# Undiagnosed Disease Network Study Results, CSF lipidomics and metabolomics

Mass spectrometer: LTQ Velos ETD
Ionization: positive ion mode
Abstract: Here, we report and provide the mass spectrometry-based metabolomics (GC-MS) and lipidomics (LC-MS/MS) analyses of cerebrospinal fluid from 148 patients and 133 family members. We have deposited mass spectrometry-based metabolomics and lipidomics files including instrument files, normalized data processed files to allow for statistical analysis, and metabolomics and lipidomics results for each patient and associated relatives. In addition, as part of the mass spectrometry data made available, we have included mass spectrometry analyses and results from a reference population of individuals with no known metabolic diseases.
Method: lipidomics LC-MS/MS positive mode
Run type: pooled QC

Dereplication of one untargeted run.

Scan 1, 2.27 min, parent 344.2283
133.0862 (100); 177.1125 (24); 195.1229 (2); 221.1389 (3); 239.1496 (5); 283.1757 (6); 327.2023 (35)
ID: heptaethylene glycol, OCCOCCOCCOCCOCCOCCOCCO; C14H30O8, [M+NH4]+. No standard was run. Estimated probability 0.99.
Chance of each structure for C14H30O8 [M+NH4]+: heptaethylene glycol, OCCOCCOCCOCCOCCOCCOCCO: 99% | something else: 1%
Peak formulas, by exact mass: m/z 327.2023 C14H31O8+ | m/z 283.1757 C12H27O7+ from *OCCOCCOCCOCCOCCOCCO | m/z 239.1496 C10H23O6+ from *OCCOCCOCCOCCOCCO | m/z 177.1125 C8H17O4+ from *CCOCCOCCOCCO | m/z 133.0862 C6H13O3+ from *CCOCCOCCO

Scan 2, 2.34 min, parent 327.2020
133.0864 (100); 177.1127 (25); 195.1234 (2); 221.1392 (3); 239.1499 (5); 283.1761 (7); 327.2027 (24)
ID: Ion formula C14H31O8+; adduct and structure open. Likely class: Organooxygen compounds. Estimated probability 1.00. Co-elutes with 1, which gives this ion as a fragment: possibly formed in the source.
Peak formulas, by exact mass: m/z 327.2027 precursor | m/z 283.1761 C12H27O7+ | m/z 239.1499 C10H23O6+ | m/z 177.1127 C8H17O4+ | m/z 133.0864 C6H13O3+

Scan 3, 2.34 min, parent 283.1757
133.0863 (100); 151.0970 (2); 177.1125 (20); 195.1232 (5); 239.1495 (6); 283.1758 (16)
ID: Ion formula C12H27O7+; adduct and structure open. Likely class: Organooxygen compounds. Estimated probability 1.00.
Peak formulas, by exact mass: m/z 283.1758 precursor | m/z 239.1495 C10H23O6+ | m/z 195.1232 C8H19O5+ | m/z 177.1125 C8H17O4+ | m/z 133.0863 C6H13O3+

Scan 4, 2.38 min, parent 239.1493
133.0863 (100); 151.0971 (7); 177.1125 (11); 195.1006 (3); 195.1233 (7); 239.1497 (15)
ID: pentaethylene glycol, OCCOCCOCCOCCOCCO; C10H22O6, [M+H]+. No standard was run. Estimated probability 0.93.
Chance of each structure for C10H22O6 [M+H]+: pentaethylene glycol, OCCOCCOCCOCCOCCO: 93% | something else: 7%
Peak formulas, by exact mass: m/z 239.1497 precursor | m/z 195.1233 C8H19O5+ | m/z 177.1125 C8H17O4+ from *CCOCCOCCOCCO | m/z 151.0971 C6H15O4+ from *OCCOCCOCCO | m/z 133.0863 C6H13O3+ from *CCOCCOCCO

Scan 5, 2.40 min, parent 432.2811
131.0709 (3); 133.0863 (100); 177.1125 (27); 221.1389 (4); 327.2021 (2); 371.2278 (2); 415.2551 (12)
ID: Nonaethylene glycol, OCCOCCOCCOCCOCCOCCOCCOCCOCCO; C18H38O10, [M+NH4]+. No standard was run. Estimated probability 0.92.
Chance of each structure for C18H38O10 [M+NH4]+: Nonaethylene glycol, OCCOCCOCCOCCOCCOCCOCCOCCOCCO: 92% | something else: 8%
Peak formulas, by exact mass: m/z 415.2551 C18H39O10+ | m/z 177.1125 C8H17O4+ from *CCOCCOCCOCCO | m/z 133.0863 C6H13O3+ from *CCOCCOCCO

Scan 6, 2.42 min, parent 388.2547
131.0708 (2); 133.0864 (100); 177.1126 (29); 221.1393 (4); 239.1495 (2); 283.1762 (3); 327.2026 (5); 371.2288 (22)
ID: Octaethylene glycol, OCCOCCOCCOCCOCCOCCOCCOCCO; C16H34O9, [M+NH4]+. No standard was run. Likely class: Organooxygen compounds. Estimated probability 0.92.
Chance of each structure for C16H34O9 [M+NH4]+: Octaethylene glycol, OCCOCCOCCOCCOCCOCCOCCOCCO: 92% | something else: 8%
Peak formulas, by exact mass: m/z 371.2288 C16H35O9+ | m/z 327.2026 C14H31O8+ from *OCCOCCOCCOCCOCCOCCOCCO | m/z 177.1126 C8H17O4+ from *CCOCCOCCOCCO | m/z 133.0864 C6H13O3+ from *CCOCCOCCO

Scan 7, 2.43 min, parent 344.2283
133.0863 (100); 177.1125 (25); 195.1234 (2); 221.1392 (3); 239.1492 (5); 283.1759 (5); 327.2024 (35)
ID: heptaethylene glycol, OCCOCCOCCOCCOCCOCCOCCO; C14H30O8, [M+NH4]+. No standard was run. Likely class: Organooxygen compounds. Estimated probability 0.99.
Chance of each structure for C14H30O8 [M+NH4]+: heptaethylene glycol, OCCOCCOCCOCCOCCOCCOCCO: 99% | something else: 1%
Peak formulas, by exact mass: m/z 327.2024 C14H31O8+ | m/z 283.1759 C12H27O7+ from *OCCOCCOCCOCCOCCOCCO | m/z 239.1492 C10H23O6+ from *OCCOCCOCCOCCOCCO | m/z 177.1125 C8H17O4+ from *CCOCCOCCOCCO | m/z 133.0863 C6H13O3+ from *CCOCCOCCO

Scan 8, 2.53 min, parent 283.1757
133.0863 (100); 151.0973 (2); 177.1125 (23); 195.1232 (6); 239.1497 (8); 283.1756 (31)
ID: Ion formula C12H27O7+; adduct and structure open. Estimated probability 1.00.
Peak formulas, by exact mass: m/z 283.1756 precursor | m/z 239.1497 C10H23O6+ | m/z 195.1232 C8H19O5+ | m/z 177.1125 C8H17O4+ | m/z 133.0863 C6H13O3+

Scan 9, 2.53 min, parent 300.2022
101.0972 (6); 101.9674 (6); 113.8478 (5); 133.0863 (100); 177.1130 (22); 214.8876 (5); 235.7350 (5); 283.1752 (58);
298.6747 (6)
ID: Hexaethylene glycol, OCCOCCOCCOCCOCCOCCO; C12H26O7, [M+NH4]+. No standard was run. Estimated probability 0.96.
Chance of each structure for C12H26O7 [M+NH4]+: Hexaethylene glycol, OCCOCCOCCOCCOCCOCCO: 96% | something else: 4%
Peak formulas, by exact mass: m/z 283.1752 C12H27O7+ | m/z 133.0863 C6H13O3+ from *CCOCCOCCO | m/z 101.0972 C6H13O+

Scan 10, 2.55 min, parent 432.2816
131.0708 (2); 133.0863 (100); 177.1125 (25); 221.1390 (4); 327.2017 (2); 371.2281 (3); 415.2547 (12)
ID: Nonaethylene glycol, OCCOCCOCCOCCOCCOCCOCCOCCOCCO; C18H38O10, [M+NH4]+. No standard was run. Likely class: Organooxygen compounds. Estimated probability 0.92.
Chance of each structure for C18H38O10 [M+NH4]+: Nonaethylene glycol, OCCOCCOCCOCCOCCOCCOCCOCCOCCO: 92% | something else: 8%
Peak formulas, by exact mass: m/z 415.2547 C18H39O10+ | m/z 221.1390 C10H21O5+ from *CCOCCOCCOCCOCCO | m/z 177.1125 C8H17O4+ from *CCOCCOCCOCCO | m/z 133.0863 C6H13O3+ from *CCOCCOCCO

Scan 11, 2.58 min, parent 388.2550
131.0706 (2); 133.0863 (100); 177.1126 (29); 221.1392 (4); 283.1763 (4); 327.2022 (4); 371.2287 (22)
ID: Octaethylene glycol, OCCOCCOCCOCCOCCOCCOCCOCCO; C16H34O9, [M+NH4]+. No standard was run. Estimated probability 0.92.
Chance of each structure for C16H34O9 [M+NH4]+: Octaethylene glycol, OCCOCCOCCOCCOCCOCCOCCOCCO: 92% | something else: 8%
Peak formulas, by exact mass: m/z 371.2287 C16H35O9+ | m/z 177.1126 C8H17O4+ from *CCOCCOCCOCCO | m/z 133.0863 C6H13O3+ from *CCOCCOCCO

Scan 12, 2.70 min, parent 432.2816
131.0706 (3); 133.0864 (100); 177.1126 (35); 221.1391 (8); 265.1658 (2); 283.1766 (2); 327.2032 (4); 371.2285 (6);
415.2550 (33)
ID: Nonaethylene glycol, OCCOCCOCCOCCOCCOCCOCCOCCOCCO; C18H38O10, [M+NH4]+. No standard was run. Likely class: Organooxygen compounds. Estimated probability 0.92.
Chance of each structure for C18H38O10 [M+NH4]+: Nonaethylene glycol, OCCOCCOCCOCCOCCOCCOCCOCCOCCO: 92% | something else: 8%
Peak formulas, by exact mass: m/z 415.2550 C18H39O10+ | m/z 371.2285 C16H35O9+ from *OCCOCCOCCOCCOCCOCCOCCOCCO | m/z 327.2032 C14H31O8+ from *OCCOCCOCCOCCOCCOCCOCCO | m/z 221.1391 C10H21O5+ from *CCOCCOCCOCCOCCO | m/z 177.1126 C8H17O4+ from *CCOCCOCCOCCO | m/z 133.0864 C6H13O3+ from *CCOCCOCCO

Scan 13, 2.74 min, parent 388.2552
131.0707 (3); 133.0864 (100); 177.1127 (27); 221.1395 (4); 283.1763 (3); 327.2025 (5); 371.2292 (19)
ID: Octaethylene glycol, OCCOCCOCCOCCOCCOCCOCCOCCO; C16H34O9, [M+NH4]+. No standard was run. Estimated probability 0.92.
Chance of each structure for C16H34O9 [M+NH4]+: Octaethylene glycol, OCCOCCOCCOCCOCCOCCOCCOCCO: 92% | something else: 8%
Peak formulas, by exact mass: m/z 371.2292 C16H35O9+ | m/z 327.2025 C14H31O8+ from *OCCOCCOCCOCCOCCOCCOCCO | m/z 177.1127 C8H17O4+ from *CCOCCOCCOCCO | m/z 133.0864 C6H13O3+ from *CCOCCOCCO

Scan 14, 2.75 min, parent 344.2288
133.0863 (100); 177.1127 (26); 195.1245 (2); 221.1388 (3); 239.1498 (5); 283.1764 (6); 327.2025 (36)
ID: heptaethylene glycol, OCCOCCOCCOCCOCCOCCOCCO; C14H30O8, [M+NH4]+. No standard was run. Likely class: Organooxygen compounds. Estimated probability 0.99.
Chance of each structure for C14H30O8 [M+NH4]+: heptaethylene glycol, OCCOCCOCCOCCOCCOCCOCCO: 99% | something else: 1%
Peak formulas, by exact mass: m/z 327.2025 C14H31O8+ | m/z 283.1764 C12H27O7+ from *OCCOCCOCCOCCOCCOCCO | m/z 239.1498 C10H23O6+ from *OCCOCCOCCOCCOCCO | m/z 177.1127 C8H17O4+ from *CCOCCOCCOCCO | m/z 133.0863 C6H13O3+ from *CCOCCOCCO

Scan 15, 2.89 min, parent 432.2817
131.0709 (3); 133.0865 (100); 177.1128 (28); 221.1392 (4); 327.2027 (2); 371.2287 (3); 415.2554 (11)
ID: Nonaethylene glycol, OCCOCCOCCOCCOCCOCCOCCOCCOCCO; C18H38O10, [M+NH4]+. No standard was run. Estimated probability 0.92.
Chance of each structure for C18H38O10 [M+NH4]+: Nonaethylene glycol, OCCOCCOCCOCCOCCOCCOCCOCCOCCO: 92% | something else: 8%
Peak formulas, by exact mass: m/z 415.2554 C18H39O10+ | m/z 177.1128 C8H17O4+ from *CCOCCOCCOCCO | m/z 133.0865 C6H13O3+ from *CCOCCOCCO

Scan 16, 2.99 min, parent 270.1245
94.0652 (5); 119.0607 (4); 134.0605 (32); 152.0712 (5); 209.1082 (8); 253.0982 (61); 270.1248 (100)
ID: C15H16N3O2+; most likely C15H15N3O2 as [M+H]+. No structure assigned. Estimated probability 0.93.
Peak formulas, by exact mass: m/z 270.1248 precursor | m/z 253.0982 C15H13N2O2+ | m/z 209.1082 C14H13N2+ | m/z 152.0712 C8H10NO2+ | m/z 134.0605 C8H8NO+ | m/z 119.0607 C7H7N2+ | m/z 94.0652 C6H8N+

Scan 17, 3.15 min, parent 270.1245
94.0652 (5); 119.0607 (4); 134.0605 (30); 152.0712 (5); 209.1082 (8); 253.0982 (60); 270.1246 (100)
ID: C15H16N3O2+; most likely C15H15N3O2 as [M+H]+. No structure assigned. Estimated probability 0.93.
Peak formulas, by exact mass: m/z 270.1246 precursor | m/z 253.0982 C15H13N2O2+ | m/z 209.1082 C14H13N2+ | m/z 152.0712 C8H10NO2+ | m/z 134.0605 C8H8NO+ | m/z 119.0607 C7H7N2+ | m/z 94.0652 C6H8N+

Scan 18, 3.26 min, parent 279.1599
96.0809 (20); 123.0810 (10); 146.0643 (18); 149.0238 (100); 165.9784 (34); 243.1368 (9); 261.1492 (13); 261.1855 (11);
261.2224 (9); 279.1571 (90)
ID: Ion formula C16H23O4+; adduct and structure open. Estimated probability 0.98.
Chance of each structure for C16H22O4 [M+H]+: Dibutyl phthalate, CCCCOC(=O)c1ccccc1C(=O)OCCCC: 10% | Diisobutyl phthalate, CC(C)COC(=O)c1ccccc1C(=O)OCC(C)C: 4% | something else: 86%
Peak formulas, by exact mass: m/z 279.1571 precursor | m/z 261.1492 C16H21O3+ | m/z 149.0238 C8H5O3+ | m/z 123.0810 C8H11O+

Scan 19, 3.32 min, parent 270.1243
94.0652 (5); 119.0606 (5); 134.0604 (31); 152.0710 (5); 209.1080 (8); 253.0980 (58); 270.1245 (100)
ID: C15H16N3O2+; most likely C15H15N3O2 as [M+H]+. No structure assigned. Estimated probability 0.93.
Peak formulas, by exact mass: m/z 270.1245 precursor | m/z 253.0980 C15H13N2O2+ | m/z 209.1080 C14H13N2+ | m/z 152.0710 C8H10NO2+ | m/z 134.0604 C8H8NO+ | m/z 119.0606 C7H7N2+ | m/z 94.0652 C6H8N+

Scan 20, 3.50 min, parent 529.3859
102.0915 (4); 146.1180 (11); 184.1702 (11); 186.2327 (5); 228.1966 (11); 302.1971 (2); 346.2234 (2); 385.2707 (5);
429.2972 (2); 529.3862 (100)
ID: Ion formula C28H53N2O7+; adduct and structure open. Estimated probability 0.97.
Peak formulas, by exact mass: m/z 529.3862 precursor | m/z 429.2972 C22H41N2O6+ | m/z 385.2707 C20H37N2O5+ | m/z 346.2234 C17H32NO6+ | m/z 302.1971 C15H28NO5+ | m/z 228.1966 C13H26NO2+ | m/z 184.1702 C11H22NO+ | m/z 146.1180 C7H16NO2+ | m/z 102.0915 C5H12NO+

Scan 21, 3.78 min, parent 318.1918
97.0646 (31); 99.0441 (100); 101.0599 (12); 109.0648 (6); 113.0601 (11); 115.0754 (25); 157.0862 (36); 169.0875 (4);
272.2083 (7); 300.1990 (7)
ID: C15H28NO6+; most likely C15H24O6 as [M+NH4]+. No structure assigned. Estimated probability 0.91.
Peak formulas, by exact mass: m/z 157.0862 C8H13O3+ | m/z 115.0754 C6H11O2+ | m/z 113.0601 C6H9O2+ | m/z 109.0648 C7H9O+ | m/z 101.0599 C5H9O2+ | m/z 99.0441 C5H7O2+ | m/z 97.0646 C6H9O+

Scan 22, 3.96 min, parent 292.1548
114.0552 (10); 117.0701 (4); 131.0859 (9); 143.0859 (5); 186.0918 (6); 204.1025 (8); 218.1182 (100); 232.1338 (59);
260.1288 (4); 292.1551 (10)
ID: Ion formula C16H22NO4+; adduct and structure open. Estimated probability 1.00.
Peak formulas, by exact mass: m/z 292.1551 precursor | m/z 260.1288 C15H18NO3+ | m/z 232.1338 C14H18NO2+ | m/z 218.1182 C13H16NO2+ | m/z 204.1025 C12H14NO2+ | m/z 186.0918 C12H12NO+ | m/z 143.0859 C11H11+ | m/z 131.0859 C10H11+ | m/z 114.0552 C5H8NO2+

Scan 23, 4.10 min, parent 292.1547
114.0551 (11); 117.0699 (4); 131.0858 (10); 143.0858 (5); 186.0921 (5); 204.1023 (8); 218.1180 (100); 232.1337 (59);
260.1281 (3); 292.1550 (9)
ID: Ion formula C16H22NO4+; adduct and structure open. Estimated probability 1.00.
Peak formulas, by exact mass: m/z 292.1550 precursor | m/z 232.1337 C14H18NO2+ | m/z 218.1180 C13H16NO2+ | m/z 204.1023 C12H14NO2+ | m/z 186.0921 C12H12NO+ | m/z 143.0858 C11H11+ | m/z 131.0858 C10H11+ | m/z 114.0551 C5H8NO2+

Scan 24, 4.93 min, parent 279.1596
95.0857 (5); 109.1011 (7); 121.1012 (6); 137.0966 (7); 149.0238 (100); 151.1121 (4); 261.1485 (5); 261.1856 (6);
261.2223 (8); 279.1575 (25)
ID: C16H23O4+; most likely C16H22O4 as [M+H]+. No structure assigned. Likely class: Benzene and substituted derivatives. Estimated probability 0.96.
Chance of each structure for C16H22O4 [M+H]+: Dibutyl phthalate, CCCCOC(=O)c1ccccc1C(=O)OCCCC: 30% | Diisobutyl phthalate, CC(C)COC(=O)c1ccccc1C(=O)OCC(C)C: 7% | MEHP, CCCCC(CC)COC(=O)c1ccccc1C(=O)O: 6% | Octyl hydrogen phthalate, CCCCCCCCOC(=O)c1ccccc1C(=O)O: 5% | something else: 52%
Peak formulas, by exact mass: m/z 279.1575 precursor | m/z 261.1485 C16H21O3+ | m/z 151.1121 C10H15O+ | m/z 149.0238 C8H5O3+ | m/z 137.0966 C9H13O+ | m/z 121.1012 C9H13+ | m/z 109.1011 C8H13+ | m/z 95.0857 C7H11+

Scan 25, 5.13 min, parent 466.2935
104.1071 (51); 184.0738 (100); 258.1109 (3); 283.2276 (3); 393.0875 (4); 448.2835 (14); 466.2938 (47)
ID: lysophosphatidylcholine; LPC 14:1; C22H44NO7P; [M+H]+.
Peak formulas, by exact mass: m/z 466.2938 precursor | m/z 448.2835 C22H43NO6P+ | m/z 184.0738 C5H15NO4P+ | m/z 104.1071 C5H14NO+

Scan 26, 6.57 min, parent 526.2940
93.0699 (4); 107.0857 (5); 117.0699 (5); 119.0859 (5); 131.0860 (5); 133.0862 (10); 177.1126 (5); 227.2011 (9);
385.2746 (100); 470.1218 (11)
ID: Level 3: LPE 22:6 | C27H44NO7P | [M+H]+.
Peak formulas, by exact mass: m/z 385.2746 C25H37O3+ | m/z 227.2011 C14H27O2+ | m/z 131.0860 C10H11+ | m/z 119.0859 C9H11+ | m/z 117.0699 C9H9+ | m/z 107.0857 C8H11+ | m/z 93.0699 C7H9+

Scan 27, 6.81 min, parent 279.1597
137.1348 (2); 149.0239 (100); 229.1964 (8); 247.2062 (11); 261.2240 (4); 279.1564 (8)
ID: C16H23O4+; most likely C16H22O4 as [M+H]+. No structure assigned. Estimated probability 0.90.
Chance of each structure for C16H22O4 [M+H]+: Dibutyl phthalate, CCCCOC(=O)c1ccccc1C(=O)OCCCC: 16% | Diisobutyl phthalate, CC(C)COC(=O)c1ccccc1C(=O)OCC(C)C: 8% | Octyl hydrogen phthalate, CCCCCCCCOC(=O)c1ccccc1C(=O)O: 6% | something else: 70%
Peak formulas, by exact mass: m/z 149.0239 C8H5O3+

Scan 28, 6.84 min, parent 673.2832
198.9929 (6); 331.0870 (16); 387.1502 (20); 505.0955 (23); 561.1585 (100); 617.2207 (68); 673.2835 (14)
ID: No annotation.

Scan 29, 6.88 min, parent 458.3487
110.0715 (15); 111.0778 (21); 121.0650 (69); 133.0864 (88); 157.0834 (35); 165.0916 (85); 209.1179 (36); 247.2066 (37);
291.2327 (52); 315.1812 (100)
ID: C25H48NO6+; most likely C25H44O6 as [M+NH4]+. No structure assigned. Estimated probability 0.99.
Chance of each structure for C25H44O6 [M+NH4]+: CCCCCCC(C)(C)c1ccc(OCCOCCOCCOCCOCCO)cc1: 43% | CCCCCCCCCc1ccc(OCCOCCOCCOCCOCCO)cc1: 11% | CCCCCC(C)(CC)c1ccc(OCCOCCOCCOCCOCCO)cc1: 4% | CCC(C)CCC(CC)c1ccc(OCCOCCOCCOCCOCCO)cc1: 4% | something else: 38%
Peak formulas, by exact mass: m/z 315.1812 C16H27O6+ | m/z 247.2066 C17H27O+ | m/z 209.1179 C12H17O3+ | m/z 165.0916 C10H13O2+ | m/z 121.0650 C8H9O+

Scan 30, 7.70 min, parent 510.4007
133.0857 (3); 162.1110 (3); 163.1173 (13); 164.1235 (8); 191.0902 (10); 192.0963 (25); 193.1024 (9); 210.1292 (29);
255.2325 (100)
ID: Ion formula C26H56NO8+; adduct and structure open. Likely class: Fatty Acyls. Estimated probability 1.00.
Peak formulas, by exact mass: m/z 255.2325 C16H31O2+ | m/z 210.1292 C15H16N+

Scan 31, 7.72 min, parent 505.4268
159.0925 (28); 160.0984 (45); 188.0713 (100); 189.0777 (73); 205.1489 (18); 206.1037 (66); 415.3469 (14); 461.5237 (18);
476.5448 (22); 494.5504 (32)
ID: No confident match or formula.

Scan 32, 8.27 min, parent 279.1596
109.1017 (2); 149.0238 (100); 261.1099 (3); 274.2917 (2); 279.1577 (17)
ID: C16H23O4+; most likely C16H22O4 as [M+H]+. No structure assigned. Estimated probability 0.97.
Chance of each structure for C16H22O4 [M+H]+: Dibutyl phthalate, CCCCOC(=O)c1ccccc1C(=O)OCCCC: 47% | Diisobutyl phthalate, CC(C)COC(=O)c1ccccc1C(=O)OCC(C)C: 7% | Octyl hydrogen phthalate, CCCCCCCCOC(=O)c1ccccc1C(=O)O: 5% | something else: 41%
Peak formulas, by exact mass: m/z 279.1577 precursor | m/z 149.0238 C8H5O3+

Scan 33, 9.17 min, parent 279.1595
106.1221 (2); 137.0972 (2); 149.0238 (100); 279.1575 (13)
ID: C16H23O4+; most likely C16H22O4 as [M+H]+. No structure assigned. Estimated probability 0.95.
Chance of each structure for C16H22O4 [M+H]+: Dibutyl phthalate, CCCCOC(=O)c1ccccc1C(=O)OCCCC: 30% | Diisobutyl phthalate, CC(C)COC(=O)c1ccccc1C(=O)OCC(C)C: 5% | Octyl hydrogen phthalate, CCCCCCCCOC(=O)c1ccccc1C(=O)O: 4% | something else: 61%
Peak formulas, by exact mass: m/z 279.1575 precursor | m/z 149.0238 C8H5O3+

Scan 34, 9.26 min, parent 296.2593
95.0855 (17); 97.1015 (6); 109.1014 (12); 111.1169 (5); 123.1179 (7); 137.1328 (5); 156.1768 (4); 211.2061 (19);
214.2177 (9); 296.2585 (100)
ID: Ion formula C18H34NO2+; adduct and structure open. Estimated probability 0.99.
Peak formulas, by exact mass: m/z 296.2585 precursor | m/z 214.2177 C13H28NO+ | m/z 211.2061 C14H27O+ | m/z 137.1328 C10H17+ | m/z 123.1179 C9H15+ | m/z 111.1169 C8H15+ | m/z 109.1014 C8H13+ | m/z 97.1015 C7H13+ | m/z 95.0855 C7H11+

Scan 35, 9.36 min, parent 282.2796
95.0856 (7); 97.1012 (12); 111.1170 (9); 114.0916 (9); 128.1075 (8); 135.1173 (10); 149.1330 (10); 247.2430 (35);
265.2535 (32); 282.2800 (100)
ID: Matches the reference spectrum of FA 18:1 amide: C18H35NO, ion [M+H]+. The chain is known only by its carbons and double bonds.
Peak formulas, by exact mass: m/z 282.2800 precursor | m/z 265.2535 C18H33O+ | m/z 247.2430 C18H31+ | m/z 149.1330 C11H17+ | m/z 135.1173 C10H15+ | m/z 128.1075 C7H14NO+ | m/z 114.0916 C6H12NO+ | m/z 111.1170 C8H15+ | m/z 97.1012 C7H13+ | m/z 95.0856 C7H11+

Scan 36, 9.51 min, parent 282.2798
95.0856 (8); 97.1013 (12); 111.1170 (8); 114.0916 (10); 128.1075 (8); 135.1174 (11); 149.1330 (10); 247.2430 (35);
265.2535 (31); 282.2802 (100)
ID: FA 18:1 amide, C18H35NO, [M+H]+ (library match).
Peak formulas, by exact mass: m/z 282.2802 precursor | m/z 265.2535 C18H33O+ | m/z 247.2430 C18H31+ | m/z 149.1330 C11H17+ | m/z 135.1174 C10H15+ | m/z 128.1075 C7H14NO+ | m/z 114.0916 C6H12NO+ | m/z 111.1170 C8H15+ | m/z 97.1013 C7H13+ | m/z 95.0856 C7H11+

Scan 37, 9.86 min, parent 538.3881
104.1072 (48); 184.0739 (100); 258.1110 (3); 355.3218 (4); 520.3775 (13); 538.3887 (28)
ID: Lipid: LPC 19:0 (C27H56NO7P, [M+H]+). Branching and the place of the chain on the backbone are not determined.
Peak formulas, by exact mass: m/z 538.3887 precursor | m/z 520.3775 C27H55NO6P+ | m/z 184.0739 C5H15NO4P+ | m/z 104.1072 C5H14NO+

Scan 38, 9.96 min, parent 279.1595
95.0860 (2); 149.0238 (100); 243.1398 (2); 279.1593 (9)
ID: C16H23O4+; most likely C16H22O4 as [M+H]+. No structure assigned. Estimated probability 0.95.
Chance of each structure for C16H22O4 [M+H]+: Dibutyl phthalate, CCCCOC(=O)c1ccccc1C(=O)OCCCC: 33% | Diisobutyl phthalate, CC(C)COC(=O)c1ccccc1C(=O)OCC(C)C: 6% | Octyl hydrogen phthalate, CCCCCCCCOC(=O)c1ccccc1C(=O)O: 5% | something else: 56%
Peak formulas, by exact mass: m/z 279.1593 precursor | m/z 149.0238 C8H5O3+
